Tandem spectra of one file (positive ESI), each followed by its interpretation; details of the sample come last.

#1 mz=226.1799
MZ 81.070 INT 293 "C6H9+"
MZ 83.086 INT 326 "C6H11+"
MZ 95.086 INT 275 "C7H11+"
MZ 97.102 INT 183 "C7H13+"
MZ 107.086 INT 194 "C8H11+"
MZ 138.091 INT 273 "C8H12NO+ (C5H12O lost)"
MZ 163.148 INT 374 "C12H19+ (CH5NO2 lost)"
MZ 180.174 INT 952 "C12H22N+ (CH2O2 lost)"
MZ 208.132 INT 494
MZ 226.179 INT 999 "C13H24NO2+ precursor"
-> Ion formula C13H24NO2+; adduct and structure open. RT = 44.8 min

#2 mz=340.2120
MZ 238.180 INT 37
MZ 250.216 INT 43 "C16H28NO+ (C2H2O4 lost)"
MZ 276.195 INT 487 "C17H26NO2+ (CH2O2 + H2O lost)"
MZ 278.210 INT 999 "C17H28NO2+ (CH2O3 lost)"
MZ 286.179 INT 42 "C18H24NO2+ (3 H2O lost)"
MZ 304.189 INT 355 "C18H26NO3+ (2 H2O lost)"
MZ 312.042 INT 78
MZ 322.200 INT 336 "C18H28NO4+ (H2O lost)"
-> Ion formula C18H30NO5+; adduct and structure open. RT = 44.8 min

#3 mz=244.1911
MZ 81.070 INT 85 "C6H9+"
MZ 83.086 INT 93 "C6H11+"
MZ 95.086 INT 89 "C7H11+"
MZ 97.101 INT 89 "C7H13+"
MZ 107.086 INT 68 "C8H11+"
MZ 163.147 INT 203 "C12H19+ (CH7NO3 lost)"
MZ 180.174 INT 345 "C12H22N+ (CH2O2 + H2O lost)"
MZ 181.158 INT 115 "C12H21O+ (CH5NO2 lost)"
MZ 198.185 INT 110 "C12H24NO+ (CH2O2 lost)"
MZ 226.179 INT 999 "C13H24NO2+ (H2O lost)"
-> Ion C13H26NO3+, likely [M+H]+ of C13H25NO3; structure open. Likely class: Fatty Acyls. RT = 44.8 min.
Ranked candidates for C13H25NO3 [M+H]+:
0.21 13-amino-13-oxotridecanoic acid, NC(=O)CCCCCCCCCCCC(=O)O (in silico)
0.79 none of these

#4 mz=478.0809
MZ 130.050 INT 132 "C5H8NO3+"
MZ 162.021 INT 133 "C5H8NO3S+"
MZ 229.050 INT 91 "C13H9O4+"
MZ 245.044 INT 999 "C13H9O5+"
MZ 253.049 INT 414 "C15H9O4+"
MZ 255.027 INT 96
MZ 271.059 INT 103 "C15H11O5+"
MZ 273.038 INT 324 "C14H9O6+"
MZ 297.038 INT 168 "C16H9O6+"
MZ 315.049 INT 375
-> Ion formula C21H20NO10S+; adduct and structure open. Likely class: Carboxylic acids and derivatives. RT = 44.8 min

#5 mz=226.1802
MZ 81.070 INT 270 "C6H9+"
MZ 83.086 INT 332 "C6H11+"
MZ 95.086 INT 253 "C7H11+"
MZ 97.101 INT 232 "C7H13+"
MZ 107.085 INT 225 "C8H11+"
MZ 138.091 INT 351 "C8H12NO+ (C5H12O lost)"
MZ 163.147 INT 488 "C12H19+ (CH5NO2 lost)"
MZ 180.174 INT 861 "C12H22N+ (CH2O2 lost)"
MZ 208.132 INT 797
MZ 226.179 INT 999 "C13H24NO2+ precursor"
-> Ion formula C13H24NO2+; adduct and structure open. RT = 44.8 min

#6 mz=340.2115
MZ 112.106 INT 36
MZ 131.005 INT 32
MZ 142.906 INT 37
MZ 276.195 INT 506 "C17H26NO2+ (CH2O2 + H2O lost)"
MZ 278.211 INT 999 "C17H28NO2+ (CH2O3 lost)"
MZ 304.190 INT 333 "C18H26NO3+ (2 H2O lost)"
MZ 312.044 INT 96
MZ 322.199 INT 249 "C18H28NO4+ (H2O lost)"
-> Ion formula C18H30NO5+; adduct and structure open. RT = 44.8 min

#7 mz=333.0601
MZ 217.050 INT 235 "C12H9O4+"
MZ 245.043 INT 311 "C13H9O5+ (C3H4O3 lost)"
MZ 269.043 INT 541 "C15H9O5+ (CH2O2 + H2O lost)"
MZ 271.060 INT 140 "C15H11O5+ (CH2O3 lost)"
MZ 273.038 INT 999 "C14H9O6+ (C2H4O2 lost)"
MZ 287.054 INT 425 "C15H11O6+ (CH2O2 lost)"
MZ 289.100 INT 79
MZ 297.040 INT 294 "C16H9O6+ (2 H2O lost)"
MZ 298.945 INT 76
MZ 315.049 INT 252 "C16H11O7+ (H2O lost)"
-> Ion formula C16H13O8+; adduct and structure open. RT = 44.8 min

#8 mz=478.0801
MZ 130.050 INT 145 "C5H8NO3+"
MZ 162.021 INT 143 "C5H8NO3S+"
MZ 229.049 INT 100 "C13H9O4+"
MZ 245.044 INT 999 "C13H9O5+"
MZ 253.049 INT 455 "C15H9O4+"
MZ 255.027 INT 96
MZ 271.059 INT 95 "C15H11O5+"
MZ 273.038 INT 362 "C14H9O6+"
MZ 297.038 INT 152 "C16H9O6+"
MZ 315.049 INT 372
-> Ion formula C21H20NO10S+; adduct and structure open. Likely class: Carboxylic acids and derivatives. RT = 44.9 min

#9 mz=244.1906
MZ 81.070 INT 95 "C6H9+"
MZ 83.086 INT 132 "C6H11+"
MZ 95.086 INT 75 "C7H11+"
MZ 107.085 INT 75 "C8H11+"
MZ 163.148 INT 272 "C12H19+ (CH7NO3 lost)"
MZ 173.132 INT 62 "C13H17+ (H9NO3 lost)"
MZ 180.174 INT 403 "C12H22N+ (CH2O2 + H2O lost)"
MZ 181.158 INT 118 "C12H21O+ (CH5NO2 lost)"
MZ 198.185 INT 136 "C12H24NO+ (CH2O2 lost)"
MZ 226.179 INT 999 "C13H24NO2+ (H2O lost)"
-> Ion C13H26NO3+, likely [M+H]+ of C13H25NO3; structure open. RT = 44.9 min.
Ranked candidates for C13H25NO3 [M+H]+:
0.21 13-amino-13-oxotridecanoic acid, NC(=O)CCCCCCCCCCCC(=O)O (in silico)
0.79 none of these

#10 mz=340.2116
MZ 210.052 INT 38
MZ 276.195 INT 517 "C17H26NO2+ (CH2O2 + H2O lost)"
MZ 278.210 INT 999 "C17H28NO2+ (CH2O3 lost)"
MZ 304.189 INT 484 "C18H26NO3+ (2 H2O lost)"
MZ 312.042 INT 71
MZ 322.200 INT 301 "C18H28NO4+ (H2O lost)"
-> Ion C18H30NO5+, likely [M+H]+ of C18H29NO5; structure open. RT = 44.9 min

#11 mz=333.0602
MZ 217.049 INT 219 "C12H9O4+"
MZ 245.043 INT 302 "C13H9O5+ (C3H4O3 lost)"
MZ 259.059 INT 85 "C14H11O5+ (C2H2O3 lost)"
MZ 269.043 INT 549 "C15H9O5+ (CH2O2 + H2O lost)"
MZ 273.038 INT 999 "C14H9O6+ (C2H4O2 lost)"
MZ 273.066 INT 88
MZ 287.053 INT 400 "C15H11O6+ (CH2O2 lost)"
MZ 297.038 INT 397 "C16H9O6+ (2 H2O lost)"
MZ 315.050 INT 132 "C16H11O7+ (H2O lost)"
MZ 333.061 INT 63 "C16H13O8+ precursor"
-> Ion formula C16H13O8+; adduct and structure open. RT = 44.9 min

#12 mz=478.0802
MZ 130.050 INT 136 "C5H8NO3+"
MZ 162.021 INT 128 "C5H8NO3S+"
MZ 229.049 INT 91 "C13H9O4+"
MZ 245.043 INT 999 "C13H9O5+"
MZ 253.048 INT 400 "C15H9O4+"
MZ 255.028 INT 110
MZ 271.059 INT 98
MZ 273.038 INT 338 "C14H9O6+"
MZ 297.039 INT 176 "C16H9O6+"
MZ 315.048 INT 365
-> Ion formula C21H20NO10S+; adduct and structure open. Likely class: Carboxylic acids and derivatives. RT = 44.9 min

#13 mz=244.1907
MZ 81.071 INT 105 "C6H9+"
MZ 83.086 INT 96 "C6H11+"
MZ 97.102 INT 65 "C7H13+"
MZ 107.086 INT 59 "C8H11+"
MZ 163.147 INT 219 "C12H19+ (CH7NO3 lost)"
MZ 173.132 INT 47 "C13H17+ (H9NO3 lost)"
MZ 180.174 INT 405 "C12H22N+ (CH2O2 + H2O lost)"
MZ 181.158 INT 89 "C12H21O+ (CH5NO2 lost)"
MZ 198.185 INT 134 "C12H24NO+ (CH2O2 lost)"
MZ 226.179 INT 999 "C13H24NO2+ (H2O lost)"
-> Ion C13H26NO3+, likely [M+H]+ of C13H25NO3; structure open. Likely class: Fatty Acyls. RT = 44.9 min.
Ranked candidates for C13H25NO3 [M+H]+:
0.21 13-amino-13-oxotridecanoic acid, NC(=O)CCCCCCCCCCCC(=O)O (in silico)
0.79 none of these

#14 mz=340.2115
MZ 122.855 INT 28
MZ 145.907 INT 32
MZ 215.023 INT 30
MZ 276.195 INT 544 "C17H26NO2+ (CH2O2 + H2O lost)"
MZ 278.210 INT 999 "C17H28NO2+ (CH2O3 lost)"
MZ 294.207 INT 37
MZ 304.190 INT 489 "C18H26NO3+ (2 H2O lost)"
MZ 312.042 INT 48
MZ 322.200 INT 366 "C18H28NO4+ (H2O lost)"
-> Ion formula C18H30NO5+; adduct and structure open. RT = 44.9 min

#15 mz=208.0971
MZ 120.081 INT 999 "C8H10N+ phenylalanine immonium"
MZ 131.049 INT 18 "C9H7O+ (C2H7NO2 lost)"
MZ 135.067 INT 21
MZ 136.075 INT 53
MZ 148.075 INT 39
MZ 149.059 INT 31 "C9H9O2+ from *C(Cc1ccccc1)C(=O)O"
MZ 162.091 INT 122 "C10H12NO+ (CH2O2 lost)"
MZ 162.126 INT 16
MZ 166.086 INT 283 "C9H12NO2+ (C2H2O lost)"
MZ 190.122 INT 38
-> [M+H]+, C11H13NO3, CC(=O)NC(Cc1ccccc1)C(=O)O, N-acetylphenylalanine [level 2] No standard was run, so an isomer is possible. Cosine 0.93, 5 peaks. RT = 44.9 min

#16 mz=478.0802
MZ 130.050 INT 143 "C5H8NO3+"
MZ 162.021 INT 159 "C5H8NO3S+"
MZ 229.048 INT 90 "C13H9O4+"
MZ 245.044 INT 999 "C13H9O5+"
MZ 253.048 INT 433 "C15H9O4+"
MZ 255.028 INT 105
MZ 271.059 INT 101
MZ 273.038 INT 366 "C14H9O6+"
MZ 297.038 INT 179
MZ 315.049 INT 427
-> Ion formula C21H20NO10S+; adduct and structure open. Likely class: Carboxylic acids and derivatives. RT = 44.9 min

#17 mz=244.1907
MZ 69.071 INT 57 "C5H9+"
MZ 81.070 INT 88 "C6H9+"
MZ 83.086 INT 62 "C6H11+"
MZ 163.147 INT 212 "C12H19+ (CH7NO3 lost)"
MZ 173.132 INT 56 "C13H17+ (H9NO3 lost)"
MZ 180.174 INT 323 "C12H22N+ (CH2O2 + H2O lost)"
MZ 181.158 INT 74 "C12H21O+ (CH5NO2 lost)"
MZ 198.184 INT 105 "C12H24NO+ (CH2O2 lost)"
MZ 208.167 INT 61
MZ 226.179 INT 999 "C13H24NO2+ (H2O lost)"
-> Ion C13H26NO3+, likely [M+H]+ of C13H25NO3; structure open. Likely class: Fatty Acyls. RT = 44.9 min.
Ranked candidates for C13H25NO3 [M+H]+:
0.21 13-amino-13-oxotridecanoic acid, NC(=O)CCCCCCCCCCCC(=O)O (in silico)
0.79 none of these

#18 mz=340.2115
MZ 91.884 INT 35
MZ 95.085 INT 23
MZ 162.055 INT 22
MZ 276.195 INT 492 "C17H26NO2+ (CH2O2 + H2O lost)"
MZ 278.210 INT 999 "C17H28NO2+ (CH2O3 lost)"
MZ 286.179 INT 35
MZ 304.189 INT 392 "C18H26NO3+ (2 H2O lost)"
MZ 322.200 INT 305 "C18H28NO4+ (H2O lost)"
-> Ion formula C18H30NO5+; adduct and structure open. RT = 44.9 min

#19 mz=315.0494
MZ 159.997 INT 91
MZ 217.049 INT 75 "C12H9O4+ (C4H2O3 lost)"
MZ 229.049 INT 51 "C13H9O4+ (C3H2O3 lost)"
MZ 245.044 INT 999 "C13H9O5+ (C3H2O2 lost)"
MZ 253.048 INT 434 "C15H9O4+ (CH2O3 lost)"
MZ 255.031 INT 62
MZ 269.045 INT 88 "C15H9O5+ (CH2O2 lost)"
MZ 271.060 INT 50 "C15H11O5+ (CO2 lost)"
MZ 273.039 INT 102 "C14H9O6+ (C2H2O lost)"
MZ 297.039 INT 178 "C16H9O6+ (H2O lost)"
-> Ion formula C16H11O7+; adduct and structure open. RT = 44.9 min

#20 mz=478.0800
MZ 130.050 INT 126 "C5H8NO3+"
MZ 162.022 INT 117 "C5H8NO3S+"
MZ 229.049 INT 98 "C13H9O4+"
MZ 245.044 INT 999 "C13H9O5+"
MZ 247.060 INT 80 "C13H11O5+"
MZ 253.049 INT 410 "C15H9O4+"
MZ 255.028 INT 88
MZ 273.038 INT 368 "C14H9O6+"
MZ 297.038 INT 149
MZ 315.049 INT 388 "C16H11O7+"
-> Ion formula C21H20NO10S+; adduct and structure open. Likely class: Carboxylic acids and derivatives. RT = 44.9 min

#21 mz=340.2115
MZ 162.054 INT 23
MZ 234.748 INT 22
MZ 238.180 INT 40 "C14H24NO2+"
MZ 250.215 INT 39
MZ 276.195 INT 578 "C17H26NO2+ (CH2O2 + H2O lost)"
MZ 278.210 INT 999 "C17H28NO2+ (CH2O3 lost)"
MZ 304.190 INT 402 "C18H26NO3+ (2 H2O lost)"
MZ 322.200 INT 284 "C18H28NO4+ (H2O lost)"
-> Ion formula C18H30NO5+; adduct and structure open. RT = 44.9 min

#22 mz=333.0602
MZ 217.049 INT 269 "C12H9O4+"
MZ 245.043 INT 343 "C13H9O5+ (C3H4O3 lost)"
MZ 269.043 INT 587 "C15H9O5+ (CH2O2 + H2O lost)"
MZ 271.058 INT 149 "C15H11O5+ (CH2O3 lost)"
MZ 273.011 INT 83
MZ 273.038 INT 999 "C14H9O6+ (C2H4O2 lost)"
MZ 287.054 INT 381 "C15H11O6+ (CH2O2 lost)"
MZ 297.038 INT 333 "C16H9O6+ (2 H2O lost)"
MZ 315.047 INT 214 "C16H11O7+ (H2O lost)"
MZ 333.059 INT 76 "C16H13O8+ precursor"
-> Ion formula C16H13O8+; adduct and structure open. RT = 44.9 min

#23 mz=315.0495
MZ 159.997 INT 97
MZ 217.048 INT 96 "C12H9O4+ (C4H2O3 lost)"
MZ 229.049 INT 78 "C13H9O4+ (C3H2O3 lost)"
MZ 245.043 INT 999 "C13H9O5+ (C3H2O2 lost)"
MZ 253.048 INT 366 "C15H9O4+ (CH2O3 lost)"
MZ 255.026 INT 44
MZ 269.044 INT 100 "C15H9O5+ (CH2O2 lost)"
MZ 271.058 INT 89 "C15H11O5+ (CO2 lost)"
MZ 273.039 INT 136 "C14H9O6+ (C2H2O lost)"
MZ 297.038 INT 140 "C16H9O6+ (H2O lost)"
-> Ion formula C16H11O7+; adduct and structure open. RT = 44.9 min

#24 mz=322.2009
MZ 117.899 INT 41
MZ 256.161 INT 46
MZ 276.195 INT 999 "C17H26NO2+ (CH2O2 lost)"
MZ 278.211 INT 134 "C17H28NO2+ (CO2 lost)"
MZ 297.806 INT 47
MZ 304.155 INT 75
MZ 304.189 INT 578 "C18H26NO3+ (H2O lost)"
MZ 322.199 INT 323 "C18H28NO4+ precursor"
-> Ion formula C18H28NO4+; adduct and structure open. RT = 44.9 min

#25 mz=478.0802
MZ 130.050 INT 120 "C5H8NO3+"
MZ 162.021 INT 125 "C5H8NO3S+"
MZ 229.048 INT 109 "C13H9O4+"
MZ 245.043 INT 999 "C13H9O5+"
MZ 253.048 INT 357 "C15H9O4+"
MZ 255.028 INT 98
MZ 271.059 INT 102 "C15H11O5+"
MZ 273.038 INT 370 "C14H9O6+"
MZ 297.038 INT 150 "C16H9O6+"
MZ 315.048 INT 388
-> Ion formula C21H20NO10S+; adduct and structure open. Likely class: Carboxylic acids and derivatives. RT = 44.9 min

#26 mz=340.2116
MZ 78.085 INT 20
MZ 94.052 INT 24
MZ 238.179 INT 35
MZ 250.215 INT 41 "C16H28NO+ (C2H2O4 lost)"
MZ 276.195 INT 498 "C17H26NO2+ (CH2O2 + H2O lost)"
MZ 278.210 INT 999 "C17H28NO2+ (CH2O3 lost)"
MZ 286.182 INT 36
MZ 304.189 INT 411 "C18H26NO3+ (2 H2O lost)"
MZ 322.200 INT 294 "C18H28NO4+ (H2O lost)"
-> Ion formula C18H30NO5+; adduct and structure open. RT = 44.9 min

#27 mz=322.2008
MZ 61.061 INT 35
MZ 79.002 INT 34
MZ 91.884 INT 39
MZ 239.741 INT 44
MZ 256.161 INT 60
MZ 276.195 INT 999 "C17H26NO2+ (CH2O2 lost)"
MZ 278.212 INT 178 "C17H28NO2+ (CO2 lost)"
MZ 304.189 INT 566 "C18H26NO3+ (H2O lost)"
MZ 322.200 INT 400 "C18H28NO4+ precursor"
-> Ion formula C18H28NO4+; adduct and structure open. RT = 45.0 min

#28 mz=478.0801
MZ 130.049 INT 138 "C5H8NO3+"
MZ 162.021 INT 135 "C5H8NO3S+"
MZ 229.049 INT 77 "C13H9O4+"
MZ 245.044 INT 999 "C13H9O5+"
MZ 253.048 INT 407 "C15H9O4+"
MZ 255.028 INT 111
MZ 271.058 INT 84
MZ 273.038 INT 322 "C14H9O6+"
MZ 297.038 INT 166 "C16H9O6+"
MZ 315.049 INT 395
-> Ion formula C21H20NO10S+; adduct and structure open. Likely class: Carboxylic acids and derivatives. RT = 45.0 min

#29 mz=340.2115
MZ 119.842 INT 20
MZ 238.181 INT 20
MZ 250.217 INT 23
MZ 276.167 INT 35
MZ 276.195 INT 481 "C17H26NO2+ (CH2O2 + H2O lost)"
MZ 278.210 INT 999 "C17H28NO2+ (CH2O3 lost)"
MZ 294.207 INT 31
MZ 304.189 INT 374 "C18H26NO3+ (2 H2O lost)"
MZ 312.044 INT 23
MZ 322.200 INT 308 "C18H28NO4+ (H2O lost)"
-> Ion formula C18H30NO5+; adduct and structure open. RT = 45.0 min

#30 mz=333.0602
MZ 217.050 INT 235 "C12H9O4+"
MZ 241.050 INT 88 "C14H9O4+ (C2H4O4 lost)"
MZ 245.044 INT 294 "C13H9O5+ (C3H4O3 lost)"
MZ 269.043 INT 552 "C15H9O5+ (CH2O2 + H2O lost)"
MZ 271.061 INT 164 "C15H11O5+ (CH2O3 lost)"
MZ 273.039 INT 999 "C14H9O6+ (C2H4O2 lost)"
MZ 287.054 INT 408 "C15H11O6+ (CH2O2 lost)"
MZ 297.039 INT 362 "C16H9O6+ (2 H2O lost)"
MZ 315.049 INT 204 "C16H11O7+ (H2O lost)"
MZ 333.061 INT 86 "C16H13O8+ precursor"
-> Ion formula C16H13O8+; adduct and structure open. RT = 45.0 min

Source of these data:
Species: Streptomyces coelicolor
Mass spectrometer: Diones UltiMate 3000
Preparation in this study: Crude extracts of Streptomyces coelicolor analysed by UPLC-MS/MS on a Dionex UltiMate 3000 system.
Study design: UPLC-MS/MS of crude extracts from Streptomyces coelicolor strains, apparently including mutants named actAB, soxR and 511, 145.
Data set: Streptomyces data August 2019
